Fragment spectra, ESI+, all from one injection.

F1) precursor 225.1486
major: m/z 99.0440 [C5H7O2+] 167.1066 [C10H15O2+ (C3H6O lost)] 183.1380 [C11H19O2+ (C2H2O lost)]
moderate: m/z 71.0492 [C4H7O+] 83.0855 [C6H11+] 95.0856 [C7H11+] 101.9498 107.0855 [C8H11+] 109.0648 [C7H9O+] 121.1012 [C9H13+] 123.0804 [C8H11O+] 123.1168 [C9H15+] 125.0959 [C8H13O+] 137.0962 [C9H13O+ (C4H8O2 lost)] 147.1169 [C11H15+ (C2H6O3 lost)] 149.0960 [C10H13O+ (C3H8O2 lost)] 160.9870 165.1273 [C11H17O+ (C2H4O2 lost)] 207.1382 [C13H19O2+ (H2O lost)] 225.1486 [C13H21O3+ precursor]
minor: m/z 113.0961 [C7H13O+] 137.9709
Interpretation: Ion formula C13H21O3+; adduct and structure open. Elutes at 7.3 min.

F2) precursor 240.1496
major: m/z 240.1494 [C15H18N3+ precursor]
moderate: m/z 106.0652 [C7H8N+] 108.0807 [C7H10N+] 133.0760 [C8H9N2+] 208.0605 223.1227 [C15H15N2+ (NH3 lost)]
minor: m/z 128.0567 152.1433 162.0549 180.0655 190.0494 222.0761 222.1486
Interpretation: Best structure, with high confidence: Ditolylguanidine, Cc1ccccc1N=C(N)Nc1ccccc1C (C15H17N3, [M+H]+). Likely class: Benzene and substituted derivatives. Elutes at 7.5 min.
Possible structures for C15H17N3 [M+H]+ (probability): Ditolylguanidine, Cc1ccccc1N=C(N)Nc1ccccc1C, p=0.91; other, p=0.09

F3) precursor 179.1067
major: m/z 179.1065 [C11H15O2+ precursor]
moderate: m/z 81.0698 [C6H9+ (C5H6O2 lost)] 95.0491 [C6H7O+ (C5H8O lost)] 95.0854 [C7H11+ (C4H4O2 lost)] 105.0698 [C8H9+ (C3H6O2 lost)] 107.0854 [C8H11+ (C3H4O2 lost)] 109.1009 [C8H13+ (C3H2O2 lost)] 115.0113 119.0855 [C9H11+ (C2H4O2 lost)] 123.1166 [C9H15+ (C2O2 lost)] 133.0219 133.1011 [C10H13+ (CH2O2 lost)] 137.0961 [C9H13O+ (C2H2O lost)] 151.1118 [C10H15O+ (CO lost)] 161.0959 [C11H13O+ (H2O lost)]
minor: m/z 65.0111 93.0698 [C7H9+ (C4H6O2 lost)] 97.0008 109.0647 [C7H9O+ (C4H6O lost)] 123.0802 [C8H11O+ (C3H4O lost)] 155.9746 164.0833 [C10H12O2+•]
Interpretation: Ion formula C11H15O2+; adduct and structure open. Elutes at 7.6 min.

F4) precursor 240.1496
major: m/z 240.1494 [C15H18N3+ precursor]
moderate: m/z 106.0651 [C7H8N+] 108.0807 [C7H10N+] 133.0760 [C8H9N2+] 223.1230 [C15H15N2+ (NH3 lost)]
minor: m/z 195.0917 [C13H11N2+ (C2H7N lost)] 199.1230 [C13H15N2+ (C2H3N lost)]
Interpretation: Best structure, with high confidence: Ditolylguanidine, Cc1ccccc1N=C(N)Nc1ccccc1C (C15H17N3, [M+H]+). Elutes at 7.4 min.
Possible structures for C15H17N3 [M+H]+ (probability): Ditolylguanidine, Cc1ccccc1N=C(N)Nc1ccccc1C, p=0.95; other, p=0.05

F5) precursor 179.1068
major: m/z 133.1012 [C10H13+ (CH2O2 lost)] 179.1066 [C11H15O2+ precursor]
moderate: m/z 93.0699 [C7H9+ (C4H6O2 lost)] 105.0699 [C8H9+ (C3H6O2 lost)] 107.0855 [C8H11+ (C3H4O2 lost)] 161.0960 [C11H13O+ (H2O lost)]
minor: m/z 81.0698 [C6H9+ (C5H6O2 lost)] 91.0542 [C7H7+ (C4H8O2 lost)] 95.0491 [C6H7O+ (C5H8O lost)] 109.1012 [C8H13+ (C3H2O2 lost)] 115.0114 119.0855 [C9H11+ (C2H4O2 lost)] 121.0648 [C8H9O+ (C3H6O lost)] 123.0440 [C7H7O2+ (C4H8 lost)] 123.1167 [C9H15+ (C2O2 lost)] 133.0219 135.1168 [C10H15+ (CO2 lost)] 137.0596 [C8H9O2+ (C3H6 lost)] 137.0960 [C9H13O+ (C2H2O lost)] 151.1117 [C10H15O+ (CO lost)]
Interpretation: Ion formula C11H15O2+; adduct and structure open. Elutes at 7.4 min.

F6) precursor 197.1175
major: m/z 135.1167 [C10H15+ (CH2O3 lost)] 179.1066 [C11H15O2+ (H2O lost)] 197.1172 [C11H17O3+ precursor]
moderate: m/z 93.0698 [C7H9+] 95.0490 [C6H7O+] 107.0855 [C8H11+ (C3H6O3 lost)] 109.1012 [C8H13+ (C3H4O3 lost)] 123.1168 [C9H15+ (C2H2O3 lost)] 133.1011 [C10H13+ (CH2O2 + H2O lost)] 137.0961 [C9H13O+ (C2H4O2 lost)] 151.1117 [C10H15O+ (CH2O2 lost)] 161.0960 [C11H13O+ (2 H2O lost)]
minor: m/z 105.0699 [C8H9+ (C3H8O3 lost)] 121.0647 [C8H9O+ (C3H8O2 lost)]
Interpretation: Loliolide, C11H16O3, [M+H]+, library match (level 2). SMILES C12(C)CC(O)CC(C)(C)C1=CC(=O)O2. Elutes at 7.5 min.

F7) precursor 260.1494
major: m/z 123.0804 [C8H11O+] 165.0910 [C10H13O2+ (C2H9NO3 lost)] 183.1015 [C10H15O3+ (C2H7NO2 lost)]
moderate: m/z 95.0856 [C7H11+] 99.0440 [C5H7O2+] 119.0855 [C9H11+] 137.0961 [C9H13O+] 147.0804 [C10H11O+] 155.1066 [C9H15O2+] 200.1644 243.1227 [C12H19O5+ (NH3 lost)]
Interpretation: Ion formula C12H22NO5+; adduct and structure open. Elutes at 7.3 min.

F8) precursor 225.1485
major: m/z 99.0441 [C5H7O2+] 183.1381 [C11H19O2+ (C2H2O lost)] 207.1382 [C13H19O2+ (H2O lost)]
moderate: m/z 71.0492 [C4H7O+] 95.0856 [C7H11+] 101.9498 107.0855 [C8H11+] 109.0649 [C7H9O+] 119.9605 121.1011 [C9H13+] 123.0804 [C8H11O+] 123.1168 [C9H15+] 125.0964 [C8H13O+] 137.0962 [C9H13O+ (C4H8O2 lost)] 137.9711 147.1169 [C11H15+ (C2H6O3 lost)] 149.0962 [C10H13O+ (C3H8O2 lost)] 160.9871 165.1274 [C11H17O+ (C2H4O2 lost)] 167.1068 [C10H15O2+ (C3H6O lost)] 189.1275 [C13H17O+ (2 H2O lost)] 225.1487 [C13H21O3+ precursor]
Interpretation: Ion formula C13H21O3+; adduct and structure open. Elutes at 7.4 min.

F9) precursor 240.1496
major: m/z 240.1494 [C15H18N3+ precursor]
moderate: m/z 106.0651 [C7H8N+] 108.0807 [C7H10N+] 133.0759 [C8H9N2+] 223.1228 [C15H15N2+ (NH3 lost)]
minor: m/z 89.0594 134.0602 222.2046
Interpretation: Best structure, with high confidence: Ditolylguanidine, Cc1ccccc1N=C(N)Nc1ccccc1C (C15H17N3, [M+H]+). Elutes at 7.6 min.
Possible structures for C15H17N3 [M+H]+ (probability): Ditolylguanidine, Cc1ccccc1N=C(N)Nc1ccccc1C, p=0.95; other, p=0.05

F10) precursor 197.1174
major: m/z 107.0854 [C8H11+ (C3H6O3 lost)] 133.1011 [C10H13+ (CH2O2 + H2O lost)] 135.1167 [C10H15+ (CH2O3 lost)] 179.1066 [C11H15O2+ (H2O lost)] 197.1172 [C11H17O3+ precursor]
moderate: m/z 93.0698 [C7H9+] 105.0698 [C8H9+ (C3H8O3 lost)] 161.0960 [C11H13O+ (2 H2O lost)]
minor: m/z 121.0647 [C8H9O+ (C3H8O2 lost)] 151.1116 [C10H15O+ (CH2O2 lost)]
Interpretation: Neutral formula C11H16O3 ([M+H]+); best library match Loliolide, SMILES CC1(C)CC(O)CC2(C)OC(=O)C=C12. Elutes at 7.4 min.

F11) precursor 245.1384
major: m/z 83.0855 [C6H11+] 97.1011 [C7H13+] 125.0960 [C8H13O+] 189.1120 [C9H17O4+ (C3H4O lost)] 245.1384 [C12H21O5+ precursor]
moderate: m/z 55.0545 [C4H7+] 57.0338 [C3H5O+] 67.0542 [C5H7+] 79.0542 [C6H7+] 81.0698 [C6H9+] 93.0700 [C7H9+] 107.0855 [C8H11+] 111.0803 [C7H11O+] 227.1279
minor: m/z 143.1068 153.0913 [C9H13O2+ (C3H8O3 lost)] 171.1012 [C9H15O3+ (C3H6O2 lost)] 222.1075
Interpretation: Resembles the [M+H]+ spectrum of Diethyl 2-methyl-3-oxosuccinate (CCOC(=O)C(=O)C(C)C(=O)OCC, m/z 203.0914); the precursor differs by +C3H6. Ion C12H21O5+, neutral C12H20O5. Treat the relationship as a lead only. Elutes at 7.6 min.

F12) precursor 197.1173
major: m/z 179.1065 [C11H15O2+ (H2O lost)] 197.1172 [C11H17O3+ precursor]
moderate: m/z 93.0698 [C7H9+] 95.0491 [C6H7O+] 107.0855 [C8H11+ (C3H6O3 lost)] 109.1011 [C8H13+ (C3H4O3 lost)] 123.1167 [C9H15+ (C2H2O3 lost)] 133.1011 [C10H13+ (CH2O2 + H2O lost)] 135.1167 [C10H15+ (CH2O3 lost)] 137.0961 [C9H13O+ (C2H4O2 lost)] 151.1116 [C10H15O+ (CH2O2 lost)] 161.0960 [C11H13O+ (2 H2O lost)]
minor: m/z 95.0855 [C7H11+]
Interpretation: Loliolide, C11H16O3, [M+H]+, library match (level 2). SMILES CC1(C)CC(O)CC2(C)OC(=O)C=C12. Elutes at 7.6 min.

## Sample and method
Listed for the study as a whole: Synechococcus, environmental samples
MS platform: Q Exactive
Preparation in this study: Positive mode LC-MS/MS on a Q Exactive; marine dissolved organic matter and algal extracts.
Method: positive mode MS/MS, Q Exactive
Study: DOM Interlab-LCMS 2021 - lab22
Tags: interlab study, DOM
Repository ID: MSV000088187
